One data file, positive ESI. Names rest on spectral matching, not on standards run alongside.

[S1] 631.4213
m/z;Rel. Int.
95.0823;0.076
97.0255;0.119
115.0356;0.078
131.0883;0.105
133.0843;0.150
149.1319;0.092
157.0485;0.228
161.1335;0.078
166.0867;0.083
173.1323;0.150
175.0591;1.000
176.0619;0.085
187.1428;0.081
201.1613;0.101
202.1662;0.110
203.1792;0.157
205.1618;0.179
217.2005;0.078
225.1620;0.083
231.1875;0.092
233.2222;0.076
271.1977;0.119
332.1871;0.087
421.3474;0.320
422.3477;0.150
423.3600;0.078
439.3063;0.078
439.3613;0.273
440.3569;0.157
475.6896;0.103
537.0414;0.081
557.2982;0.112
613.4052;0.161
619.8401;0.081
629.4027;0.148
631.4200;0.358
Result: The ion is C37H59O8+. Likely class: Prenol lipids. Observed at 5.4 min.
Peak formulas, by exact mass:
149.1319 C11H17+
157.0485 C7H9O4+
173.1323 C13H17+
175.0591 C7H11O5+
203.1792 C15H23+
225.1620 C17H21+
421.3474 C30H45O+
423.3600 C30H47O+
439.3063 C25H43O6+
613.4052 C37H57O7+ loss of H2O
631.4200 C37H59O8+ (precursor)

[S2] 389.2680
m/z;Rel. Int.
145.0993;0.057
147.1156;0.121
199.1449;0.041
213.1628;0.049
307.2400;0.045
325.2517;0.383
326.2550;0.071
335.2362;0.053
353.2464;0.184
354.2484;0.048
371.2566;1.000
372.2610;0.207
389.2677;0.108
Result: The ion is C24H37O4+. Observed at 5.2 min.
Peak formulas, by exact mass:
147.1156 C11H15+
213.1628 C16H21+
307.2400 C23H31+ loss of CH6O4
325.2517 C23H33O+ loss of CH2O2 + H2O
335.2362 C24H31O+ loss of 3 H2O
353.2464 C24H33O2+ loss of 2 H2O
371.2566 C24H35O3+ loss of H2O
389.2677 C24H37O4+ (precursor)

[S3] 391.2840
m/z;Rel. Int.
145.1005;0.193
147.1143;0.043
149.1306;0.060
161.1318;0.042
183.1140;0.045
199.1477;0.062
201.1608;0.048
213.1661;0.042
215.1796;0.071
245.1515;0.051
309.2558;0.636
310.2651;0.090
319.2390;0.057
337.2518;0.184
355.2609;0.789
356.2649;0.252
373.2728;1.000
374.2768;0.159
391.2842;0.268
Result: C24H38O4, [M+H]+: 12-Ketolithocholic acid or an isomer (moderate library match). CC(CCC(=O)O)C1CCC2C3CCC4CC(O)CCC4(C)C3CC(=O)C12C. Observed at 5.2 min.
Peak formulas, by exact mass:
145.1005 C11H13+
161.1318 C12H17+
199.1477 C15H19+
215.1796 C16H23+
309.2558 C23H33+ loss of CH6O4
337.2518 C24H33O+ loss of 3 H2O
355.2609 C24H35O2+ loss of 2 H2O
373.2728 C24H37O3+ loss of H2O
391.2842 C24H39O4+ (precursor)

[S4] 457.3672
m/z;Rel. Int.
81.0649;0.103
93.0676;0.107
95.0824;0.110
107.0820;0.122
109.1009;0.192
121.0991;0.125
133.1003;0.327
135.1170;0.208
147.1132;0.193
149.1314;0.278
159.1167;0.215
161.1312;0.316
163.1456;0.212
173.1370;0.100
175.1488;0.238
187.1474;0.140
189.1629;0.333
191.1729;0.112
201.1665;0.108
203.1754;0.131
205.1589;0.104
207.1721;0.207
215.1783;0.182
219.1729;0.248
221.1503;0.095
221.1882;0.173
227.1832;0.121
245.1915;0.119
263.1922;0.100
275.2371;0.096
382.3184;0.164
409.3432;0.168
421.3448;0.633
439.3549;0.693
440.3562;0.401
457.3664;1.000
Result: The ion is C30H49O3+. Observed at 5.0 min.
Peak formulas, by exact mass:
109.1009 C8H13+
133.1003 C10H13+
135.1170 C10H15+
149.1314 C11H17+
159.1167 C12H15+
161.1312 C12H17+
175.1488 C13H19+
187.1474 C14H19+
189.1629 C14H21+
205.1589 C14H21O+
215.1783 C16H23+
219.1729 C15H23O+
275.2371 C19H31O+
409.3432 C29H45O+ loss of CH4O2
421.3448 C30H45O+ loss of 2 H2O
439.3549 C30H47O2+ loss of H2O
457.3664 C30H49O3+ (precursor)

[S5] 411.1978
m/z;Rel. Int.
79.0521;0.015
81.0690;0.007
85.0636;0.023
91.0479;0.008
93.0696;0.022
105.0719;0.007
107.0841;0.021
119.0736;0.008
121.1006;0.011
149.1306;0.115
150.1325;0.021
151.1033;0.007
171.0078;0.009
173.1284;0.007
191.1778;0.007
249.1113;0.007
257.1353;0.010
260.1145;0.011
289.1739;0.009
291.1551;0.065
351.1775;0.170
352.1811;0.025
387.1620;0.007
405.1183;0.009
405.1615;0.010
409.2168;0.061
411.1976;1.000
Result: Likely formula C19H32O8 ([M+Na]+, ion C19H32NaO8+). Observed at 5.3 min.
Peak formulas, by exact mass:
81.0690 C6H9+
93.0696 C7H9+
121.1006 C9H13+
257.1353 C11H22NaO5+
291.1551 C15H24NaO4+
351.1775 C17H28NaO6+ loss of C2H4O2
411.1976 C19H32NaO8+ (precursor)

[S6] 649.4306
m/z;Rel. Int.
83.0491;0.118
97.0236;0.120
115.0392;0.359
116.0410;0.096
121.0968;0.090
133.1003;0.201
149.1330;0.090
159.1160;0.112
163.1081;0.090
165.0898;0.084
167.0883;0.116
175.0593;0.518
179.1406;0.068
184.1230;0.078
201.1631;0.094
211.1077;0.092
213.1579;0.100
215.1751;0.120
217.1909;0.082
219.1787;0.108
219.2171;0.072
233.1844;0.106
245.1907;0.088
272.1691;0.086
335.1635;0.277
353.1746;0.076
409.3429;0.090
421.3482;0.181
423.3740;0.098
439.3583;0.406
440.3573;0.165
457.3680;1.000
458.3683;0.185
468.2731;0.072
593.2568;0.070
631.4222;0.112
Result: The ion is C37H61O9+. Observed at 5.4 min.
Peak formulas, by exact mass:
83.0491 C5H7O+
115.0392 C5H7O3+
133.1003 C10H13+
149.1330 C11H17+
159.1160 C12H15+
165.0898 C10H13O2+
175.0593 C7H11O5+
201.1631 C15H21+
245.1907 C17H25O+
335.1635 C22H23O3+
353.1746 C22H25O4+
421.3482 C30H45O+
439.3583 C30H47O2+
457.3680 C30H49O3+
631.4222 C37H59O8+ loss of H2O

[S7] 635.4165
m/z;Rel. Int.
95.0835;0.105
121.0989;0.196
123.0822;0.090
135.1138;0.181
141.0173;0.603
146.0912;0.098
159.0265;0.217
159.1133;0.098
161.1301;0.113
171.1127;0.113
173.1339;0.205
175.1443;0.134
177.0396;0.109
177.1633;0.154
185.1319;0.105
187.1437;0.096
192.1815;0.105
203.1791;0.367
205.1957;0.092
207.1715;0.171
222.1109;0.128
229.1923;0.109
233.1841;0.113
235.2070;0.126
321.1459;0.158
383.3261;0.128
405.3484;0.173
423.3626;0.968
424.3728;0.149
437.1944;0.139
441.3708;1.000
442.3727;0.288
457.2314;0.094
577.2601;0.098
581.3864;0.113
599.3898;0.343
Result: The ion is C36H59O9+. Observed at 5.3 min.
Peak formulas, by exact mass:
141.0173 C6H5O4+
177.0396 C6H9O6+
177.1633 C13H21+
185.1319 C14H17+
203.1791 C15H23+
205.1957 C15H25+
321.1459 C21H21O3+
405.3484 C30H45+
423.3626 C30H47O+
441.3708 C30H49O2+
599.3898 C36H55O7+ loss of 2 H2O

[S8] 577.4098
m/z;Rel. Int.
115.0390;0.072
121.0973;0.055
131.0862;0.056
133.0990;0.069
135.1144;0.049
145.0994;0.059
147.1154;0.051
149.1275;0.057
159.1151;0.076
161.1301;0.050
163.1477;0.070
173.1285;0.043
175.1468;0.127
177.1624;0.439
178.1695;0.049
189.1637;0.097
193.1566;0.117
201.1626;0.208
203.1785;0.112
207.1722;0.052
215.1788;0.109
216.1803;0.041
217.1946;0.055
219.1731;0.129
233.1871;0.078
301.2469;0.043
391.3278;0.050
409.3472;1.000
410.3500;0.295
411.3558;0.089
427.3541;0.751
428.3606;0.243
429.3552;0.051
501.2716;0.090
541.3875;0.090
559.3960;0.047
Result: The ion is C34H57O7+. Observed at 5.6 min.
Peak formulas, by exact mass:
115.0390 C5H7O3+
131.0862 C10H11+
163.1477 C12H19+
175.1468 C13H19+
177.1624 C13H21+
189.1637 C14H21+
201.1626 C15H21+
203.1785 C15H23+
215.1788 C16H23+
217.1946 C16H25+
219.1731 C15H23O+
409.3472 C29H45O+
427.3541 C29H47O2+
429.3552 C25H49O5+
541.3875 C34H53O5+ loss of 2 H2O
559.3960 C34H55O6+ loss of H2O

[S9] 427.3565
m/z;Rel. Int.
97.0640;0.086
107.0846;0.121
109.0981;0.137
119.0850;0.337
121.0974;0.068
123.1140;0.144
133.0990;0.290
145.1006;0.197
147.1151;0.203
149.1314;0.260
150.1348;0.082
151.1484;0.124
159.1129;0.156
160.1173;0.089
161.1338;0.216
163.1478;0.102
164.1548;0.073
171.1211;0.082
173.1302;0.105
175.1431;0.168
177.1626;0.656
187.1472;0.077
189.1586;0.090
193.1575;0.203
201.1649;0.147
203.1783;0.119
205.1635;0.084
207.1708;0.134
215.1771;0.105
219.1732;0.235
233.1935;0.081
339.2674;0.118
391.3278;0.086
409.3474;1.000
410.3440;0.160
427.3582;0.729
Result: The ion is C29H47O2+. Observed at 5.6 min.
Peak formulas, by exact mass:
97.0640 C6H9O+
107.0846 C8H11+
119.0850 C9H11+
145.1006 C11H13+
149.1314 C11H17+
151.1484 C11H19+
163.1478 C12H19+
177.1626 C13H21+
187.1472 C14H19+
193.1575 C13H21O+
203.1783 C15H23+
219.1732 C15H23O+
339.2674 C24H35O+ loss of C5H12O
409.3474 C29H45O+ loss of H2O
427.3582 C29H47O2+ (precursor)

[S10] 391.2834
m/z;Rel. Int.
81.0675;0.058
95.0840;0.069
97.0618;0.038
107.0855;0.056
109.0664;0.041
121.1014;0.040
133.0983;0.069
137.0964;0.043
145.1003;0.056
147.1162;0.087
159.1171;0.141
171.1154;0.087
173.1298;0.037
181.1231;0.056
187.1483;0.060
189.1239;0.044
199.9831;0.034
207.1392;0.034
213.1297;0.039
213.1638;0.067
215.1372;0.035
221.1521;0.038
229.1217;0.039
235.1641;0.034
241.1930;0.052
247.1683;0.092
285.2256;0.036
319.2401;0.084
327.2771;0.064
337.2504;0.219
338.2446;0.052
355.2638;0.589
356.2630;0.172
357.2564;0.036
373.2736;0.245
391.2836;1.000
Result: The ion is C24H39O4+. Observed at 5.0 min.
Peak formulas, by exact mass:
107.0855 C8H11+
121.1014 C9H13+
137.0964 C9H13O+
145.1003 C11H13+
147.1162 C11H15+
159.1171 C12H15+
187.1483 C14H19+
213.1638 C16H21+
221.1521 C14H21O2+
247.1683 C16H23O2+
319.2401 C24H31+ loss of H8O4
337.2504 C24H33O+ loss of 3 H2O
355.2638 C24H35O2+ loss of 2 H2O
373.2736 C24H37O3+ loss of H2O
391.2836 C24H39O4+ (precursor)

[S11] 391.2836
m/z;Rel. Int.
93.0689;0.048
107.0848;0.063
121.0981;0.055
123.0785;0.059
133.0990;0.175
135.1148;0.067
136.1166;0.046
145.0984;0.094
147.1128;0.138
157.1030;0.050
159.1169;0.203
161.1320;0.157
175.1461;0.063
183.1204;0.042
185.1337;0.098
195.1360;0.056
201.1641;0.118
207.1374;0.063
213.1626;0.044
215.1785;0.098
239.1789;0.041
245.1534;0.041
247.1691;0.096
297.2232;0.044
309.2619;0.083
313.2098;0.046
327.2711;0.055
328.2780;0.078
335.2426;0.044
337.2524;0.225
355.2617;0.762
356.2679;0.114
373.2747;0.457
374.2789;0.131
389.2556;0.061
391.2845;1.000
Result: The ion is C24H39O4+. Possibly formed in the source. Observed at 5.0 min.
Peak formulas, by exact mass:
93.0689 C7H9+
107.0848 C8H11+
159.1169 C12H15+
161.1320 C12H17+
201.1641 C15H21+
207.1374 C13H19O2+
213.1626 C16H21+
215.1785 C16H23+
245.1534 C16H21O2+
247.1691 C16H23O2+
337.2524 C24H33O+ loss of 3 H2O
355.2617 C24H35O2+ loss of 2 H2O
373.2747 C24H37O3+ loss of H2O
391.2845 C24H39O4+ (precursor)

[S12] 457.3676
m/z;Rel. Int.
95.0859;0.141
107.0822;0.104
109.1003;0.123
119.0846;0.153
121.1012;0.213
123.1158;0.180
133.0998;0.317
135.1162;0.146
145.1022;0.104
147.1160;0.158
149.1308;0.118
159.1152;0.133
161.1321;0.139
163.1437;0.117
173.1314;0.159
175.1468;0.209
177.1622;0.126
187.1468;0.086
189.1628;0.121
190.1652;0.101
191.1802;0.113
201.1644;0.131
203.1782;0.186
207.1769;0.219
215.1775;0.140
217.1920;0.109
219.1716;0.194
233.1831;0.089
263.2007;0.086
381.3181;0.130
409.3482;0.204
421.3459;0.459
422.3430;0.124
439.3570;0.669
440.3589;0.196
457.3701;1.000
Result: The ion is C30H49O3+. Observed at 5.0 min.
Peak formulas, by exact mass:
95.0859 C7H11+
109.1003 C8H13+
119.0846 C9H11+
121.1012 C9H13+
123.1158 C9H15+
135.1162 C10H15+
147.1160 C11H15+
161.1321 C12H17+
173.1314 C13H17+
175.1468 C13H19+
187.1468 C14H19+
189.1628 C14H21+
191.1802 C14H23+
201.1644 C15H21+
203.1782 C15H23+
263.2007 C17H27O2+
409.3482 C29H45O+ loss of CH4O2
421.3459 C30H45O+ loss of 2 H2O
439.3570 C30H47O2+ loss of H2O
457.3701 C30H49O3+ (precursor)

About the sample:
Organism: Homo sapiens
Mass spectrometer: maXis impact HD
Preparation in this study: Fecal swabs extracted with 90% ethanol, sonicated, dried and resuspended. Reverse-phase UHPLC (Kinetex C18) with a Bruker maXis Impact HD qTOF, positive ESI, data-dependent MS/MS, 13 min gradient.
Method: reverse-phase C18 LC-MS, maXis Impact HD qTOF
Material: stool (fecal swab)
Extract: 90% ethanol-water
Project: American Gut Phase 1 - Metabolomics
